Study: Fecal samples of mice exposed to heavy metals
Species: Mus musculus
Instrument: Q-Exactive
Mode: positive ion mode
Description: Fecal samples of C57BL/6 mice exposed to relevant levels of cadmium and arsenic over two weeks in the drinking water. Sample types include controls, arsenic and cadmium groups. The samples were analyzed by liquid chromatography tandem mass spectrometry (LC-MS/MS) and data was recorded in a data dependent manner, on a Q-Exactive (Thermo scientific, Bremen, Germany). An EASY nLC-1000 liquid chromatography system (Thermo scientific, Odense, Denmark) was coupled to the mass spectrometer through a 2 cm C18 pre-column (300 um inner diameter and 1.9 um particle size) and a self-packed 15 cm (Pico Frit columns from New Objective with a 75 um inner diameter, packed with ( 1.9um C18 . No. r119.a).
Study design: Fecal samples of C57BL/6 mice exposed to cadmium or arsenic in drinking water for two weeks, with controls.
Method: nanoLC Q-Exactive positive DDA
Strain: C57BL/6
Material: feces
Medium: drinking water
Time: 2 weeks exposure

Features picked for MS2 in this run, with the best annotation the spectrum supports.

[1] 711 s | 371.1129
371.1129:10000 (C20H19O7+ (precursor)) / 311.0919:5376 (C18H15O5+) / 203.0708:1276 (C12H11O3+) / 328.0949:915 (C18H16O6+•) / 356.0898:539 (C19H16O7+•) / 181.0501:508 (C9H9O4+) / 335.0919:489 (C20H15O5+) / 310.0843:478 / 325.1077:468 (C19H17O5+) / 353.2487:463 / 91.0582:406 / 285.0103:394 / 73.0476:388 / 223.0602:361 (C11H11O5+) / 121.1016:360 (C9H13+) / 81.0706:300 (C6H9+) / 137.0601:288 (C8H9O2+) / 353.1032:284 (C20H17O6+)
Composition C20H19O7+; not identified further. Confidence 0.99.

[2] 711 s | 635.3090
339.1345:10000 (C19H19N2O4+) / 337.1191:9878 (C19H17N2O4+) / 462.2036:7114 (C26H28N3O5+) / 338.1266:4512 (C16H20NO7+) / 297.1241:4026 (C17H17N2O3+) / 478.1987:2864 (C26H28N3O6+) / 140.0708:2152 (C7H10NO2+) / 371.1607:1949 (C20H23N2O5+) / 166.0867:1432 (C9H12NO2+) / 148.0761:1312 (C9H10NO+) / 273.1605:1217 (C16H21N2O2+) / 313.1189:1149 (C17H17N2O4+) / 480.2134:1089 (C26H30N3O6+) / 369.1451:1071 (C20H21N2O5+) / 444.1926:1002 (C26H26N3O4+) / 438.2033:967 (C24H28N3O5+) / 603.2836:899 (C33H39N4O7+) / 146.0604:865 (C9H8NO+)
Ion C34H43N4O8+, likely [M+H]+ of C34H42N4O8; structure open. Likely class: Tetrapyrroles and derivatives. Confidence 0.95.
Possible structures for C34H42N4O8 [M+H]+ (probability): CCC1=C(C)C(Cc2[nH]c(C3c4[nH]c(CC5NC(=O)C(C)=C5CCO)c(C)c4C(=O)C3C(=O)OC)c(CCC(=O)O)c2C)NC1=O (in silico) 0.21 | none of these 0.79

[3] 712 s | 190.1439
99.0810:10000 (C6H11O+) / 162.0553:3606 / 173.1177:3096 (C9H17O3+) / 81.0706:815 (C6H9+) / 109.1017:607 (C8H13+) / 155.1070:499 (C9H15O2+) / 172.0399:305 / 144.0445:243 / 137.1329:205
Ion C9H20NO3+, likely [M+NH4]+ of C9H16O3; structure open. Confidence 0.97.

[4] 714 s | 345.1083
152.0345:10000 (C7H6NO3+) / 70.0660:8535 (C4H8N+) / 180.0295:4814 (C8H6NO4+) / 202.1232:3413 / 120.0812:3203 (C8H10N+) / 253.0980:3171 (C15H13N2O2+) / 227.1183:2578 (C14H15N2O+) / 291.1960:2103 / 99.0811:2008 (C6H11O+) / 123.0809:1428 (C8H11O+) / 281.0917:1196 (C13H15NO6+•) / 273.1857:1083 / 81.0706:955 (C6H9+) / 97.0655:954 (C6H9O+) / 80.0502:952 (C5H6N+) / 149.0965:895 (C10H13O+) / 95.0861:840 (C7H11+) / 122.0241:811 (C6H4NO2+)
Ion C17H17N2O6+, likely [M+H]+ of C17H16N2O6; structure open. Likely class: Carboxylic acids and derivatives. Confidence 0.94.

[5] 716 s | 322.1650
151.0757:10000 (C9H11O2+) / 247.1335:2257 (C15H19O3+) / 229.1227:1165 (C15H17O2+) / 172.0974:1150 (C8H14NO3+) / 184.0975:742 (C9H14NO3+) / 109.0653:670 (C7H9O+) / 86.0972:667 (C5H12N+) / 203.1074:629 (C13H15O2+) / 128.1074:615 (C7H14NO+) / 120.0813:601 (C8H10N+) / 81.0706:564 (C6H9+) / 76.0401:440 (C2H6NO2+) / 95.0862:397 / 97.0654:389 / 166.0866:356 / 322.1672:313 (C17H24NO5+ (precursor)) / 69.0707:297 / 145.1015:278
Ion C17H24NO5+, likely [M+H]+ of C17H23NO5; structure open. Likely class: Carboxylic acids and derivatives. Confidence 0.95.
Possible structures for C17H23NO5 [M+H]+ (probability): Cc1c(O)cc2c(c1C)OC(C)(CCC(=O)NCC(=O)O)CC2 (in silico) 0.22 | none of these 0.78

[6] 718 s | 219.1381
219.1384:10000 (C14H19O2+ (precursor)) / 135.0808:8164 (C9H11O+) / 159.1171:4607 (C12H15+) / 201.1279:3008 (C14H17O+) / 173.1328:2891 (C13H17+) / 105.0704:2264 (C8H9+) / 107.0860:2173 (C8H11+) / 123.0809:1536 (C8H11O+) / 95.0862:1493 (C7H11+) / 145.1015:1346 (C11H13+) / 131.0859:1294 (C10H11+) / 109.1017:1122 (C8H13+) / 151.0758:1111 (C9H11O2+) / 119.0861:1074 (C9H11+) / 93.0704:1053 (C7H9+) / 147.0809:1006 (C10H11O+) / 183.1174:977 (C14H15+) / 121.1018:972 (C9H13+)
Composition C14H19O2+; not identified further. Confidence 1.00.

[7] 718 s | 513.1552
257.0811:10000 (C15H13O4+) / 123.0444:5039 (C7H7O2+) / 163.0391:3477 (C9H7O3+) / 107.0496:790 (C7H7O+) / 95.0498:470 (C6H7O+) / 135.0443:439 (C8H7O2+) / 137.0236:323 / 229.0862:214
Composition C30H25O8+; not identified further. Likely class: Isoflavonoids. Confidence 0.91.

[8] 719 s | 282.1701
201.1280:10000 (C14H17O+) / 229.1228:9961 (C15H17O2+) / 187.1122:8213 (C13H15O+) / 247.1334:7261 (C15H19O3+) / 205.1230:3523 / 173.1331:3213 (C13H17+) / 219.1378:2869 / 135.0808:2852 (C9H11O+) / 163.0756:2820 / 107.0861:2581 (C8H11+) / 121.0652:2057 (C8H9O+) / 149.0965:1975 (C10H13O+) / 109.0654:1830 (C7H9O+) / 173.0966:1813 (C12H13O+) / 159.1171:1605 (C12H15+) / 191.0704:1475 / 83.0500:1376 / 123.0809:1302 (C8H11O+)
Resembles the [M+NH4]+ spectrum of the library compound (C=CC(C)(O)CCC=C(C)C1CC=C(C)C(=O)O1, m/z 268.1907); the precursor differs by +O -H2. Formula C15H20O4, [M+NH4]+. The scaffold is a hypothesis.

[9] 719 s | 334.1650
130.0654:10000 (C9H8N+) / 259.1333:7856 (C16H19O3+) / 231.1382:6016 (C15H19O2+) / 95.0861:2104 (C7H11+) / 241.1226:1864 (C16H17O2+) / 81.0706:1816 (C6H9+) / 76.0401:1454 (C2H6NO2+) / 217.1227:1454 (C14H17O2+) / 165.0913:1423 (C10H13O2+) / 109.1017:1248 (C8H13+) / 189.0914:1202 (C12H13O2+) / 203.1073:1107 (C13H15O2+) / 179.0708:942 (C10H11O3+) / 215.1067:790 (C14H15O2+) / 121.1016:757 (C9H13+) / 151.0756:738 (C9H11O2+) / 123.1172:715 (C9H15+) / 93.0704:687 (C7H9+)
Ion C18H24NO5+, likely [M+H]+ of C18H23NO5; structure open. Likely class: Carboxylic acids and derivatives. Confidence 0.73.

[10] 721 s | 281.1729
281.1729:10000 (C14H26NaO4+ (precursor)) / 151.0757:1775 (C9H11O2+) / 263.0495:1652 / 245.1541:1504 / 193.0982:1373 / 107.0859:1189 (C8H11+) / 109.0652:1168 (C7H9O+) / 133.1016:1157 (C10H13+) / 95.0862:1093 (C7H11+) / 206.1180:1014 / 123.0809:948 (C8H11O+) / 263.1646:938 / 263.1283:873 / 217.1223:867 / 113.0603:865 (C6H9O2+) / 109.1019:840 (C8H13+) / 135.0808:818 (C9H11O+) / 85.0656:808 (C5H9O+)
Composition C14H26NaO4+; not identified further. This ion alone may not settle the call. Confidence 0.96.

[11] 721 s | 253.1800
139.1120:10000 (C9H15O+) / 235.1699:8754 (C15H23O2+) / 147.1172:7414 (C11H15+) / 121.1016:6579 (C9H13+) / 107.0860:6556 (C8H11+) / 95.0862:6187 (C7H11+) / 81.0706:5792 (C6H9+) / 133.1015:5600 (C10H13+) / 189.1643:5361 / 97.1018:5270 (C7H13+) / 109.1017:5235 (C8H13+) / 193.1228:5219 (C12H17O2+) / 175.1121:5051 (C12H15O+) / 119.0859:4859 (C9H11+) / 235.1335:4722 / 165.1278:4581 (C11H17O+) / 189.1285:4428 (C13H17O+) / 179.1071:4369 (C11H15O2+)
Level 3: related to the [M+H-H2O]+ ion of 5-hydroxyculmorin, CC1(C)C(O)CCC2(C)C3C(O)CC2(C)C(O)C31, with +O (+15.9949 Da). Ion formula C15H25O3+. The link is tentative.

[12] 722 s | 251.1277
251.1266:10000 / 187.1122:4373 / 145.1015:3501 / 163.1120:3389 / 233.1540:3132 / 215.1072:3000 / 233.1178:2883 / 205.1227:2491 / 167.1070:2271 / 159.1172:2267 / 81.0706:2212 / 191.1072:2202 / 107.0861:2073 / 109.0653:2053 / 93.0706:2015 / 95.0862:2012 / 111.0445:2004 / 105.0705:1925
No confident match or formula.
